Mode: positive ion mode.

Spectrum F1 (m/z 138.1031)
mz: 138.103 rel: 100.00 label: C7H12N3+ precursor
mz: 97.076 rel: 53.17 label: C5H9N2+
mz: 98.071 rel: 11.27 label: C4H8N3+
mz: 57.045 rel: 8.96 label: C2H5N2+
mz: 98.096 rel: 4.93 label: C6H12N+
mz: 121.076 rel: 2.47 label: C7H9N2+
mz: 98.060 rel: 1.67
mz: 56.050 rel: 1.38
mz: 80.049 rel: 1.18
-> Composition C7H12N3+; not identified further. (p = 0.99). RT 6.8 min.

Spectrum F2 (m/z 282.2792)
mz: 282.280 rel: 100.00 label: C18H36NO+ precursor
mz: 83.086 rel: 53.08 label: C6H11+
mz: 240.269 rel: 41.31 label: C16H34N+
mz: 97.101 rel: 38.06 label: C7H13+
mz: 69.070 rel: 16.63 label: C5H9+
mz: 71.086 rel: 10.30 label: C5H11+
mz: 57.070 rel: 10.26 label: C4H9+
mz: 85.101 rel: 10.17 label: C6H13+
mz: 111.117 rel: 9.50 label: C8H15+
mz: 141.080 rel: 8.58
mz: 241.235 rel: 8.29
mz: 203.189 rel: 8.20
mz: 60.045 rel: 7.69 label: C2H6NO+
mz: 57.921 rel: 7.42
mz: 226.261 rel: 7.31
mz: 243.963 rel: 7.16
mz: 80.966 rel: 7.06
mz: 129.929 rel: 7.00
mz: 121.064 rel: 6.96
-> Composition C18H36NO+; not identified further. (p = 1.00). RT 6.9 min.
Structure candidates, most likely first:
  0.26 N-[(E)-hexadec-2-enyl]acetamide, CCCCCCCCCCCCCC=CCNC(C)=O as [M+H]+
  0.08 N-[(2S,3R)-3-hydroxyhexadecan-2-yl]acetamide, CCCCCCCCCCCCCC(O)C(C)NC(C)=O as [M+H-H2O]+
  0.66 other

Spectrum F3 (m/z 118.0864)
mz: 118.086 rel: 100.00 label: C5H12NO2+ precursor
mz: 72.081 rel: 16.05 label: C4H10N+
mz: 100.112 rel: 7.40
mz: 58.066 rel: 4.59 label: C3H8N+
mz: 59.050 rel: 4.32 label: C3H7O+
mz: 116.051 rel: 3.59
mz: 109.911 rel: 3.48
mz: 76.962 rel: 3.42
-> Composition C5H12NO2+; not identified further. Likely class: Carboxylic acids and derivatives. (p = 1.00). RT 6.8 min.

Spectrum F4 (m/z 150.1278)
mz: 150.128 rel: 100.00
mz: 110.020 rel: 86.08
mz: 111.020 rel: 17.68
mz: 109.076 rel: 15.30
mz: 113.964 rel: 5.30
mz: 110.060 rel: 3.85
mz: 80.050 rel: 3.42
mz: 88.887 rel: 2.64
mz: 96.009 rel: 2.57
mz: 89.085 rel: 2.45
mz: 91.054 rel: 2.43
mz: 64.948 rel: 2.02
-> Unknown. RT 6.7 min.

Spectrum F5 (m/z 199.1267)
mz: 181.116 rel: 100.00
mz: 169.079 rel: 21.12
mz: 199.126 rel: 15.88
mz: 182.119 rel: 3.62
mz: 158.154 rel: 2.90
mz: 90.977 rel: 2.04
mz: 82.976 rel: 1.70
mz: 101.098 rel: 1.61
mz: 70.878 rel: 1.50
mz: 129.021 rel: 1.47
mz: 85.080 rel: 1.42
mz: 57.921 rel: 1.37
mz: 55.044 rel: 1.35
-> No confident match or formula. RT 6.7 min.

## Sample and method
Sample origin: Staphylococcus aureus
Mass spectrometer: Q Exactive
Preparation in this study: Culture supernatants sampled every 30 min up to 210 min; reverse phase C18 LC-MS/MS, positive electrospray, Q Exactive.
Sample: medium: cation-adjusted Mueller-Hinton broth; method: C18 reverse phase, positive mode, Q Exactive; material: culture supernatant; time: 180 min
Data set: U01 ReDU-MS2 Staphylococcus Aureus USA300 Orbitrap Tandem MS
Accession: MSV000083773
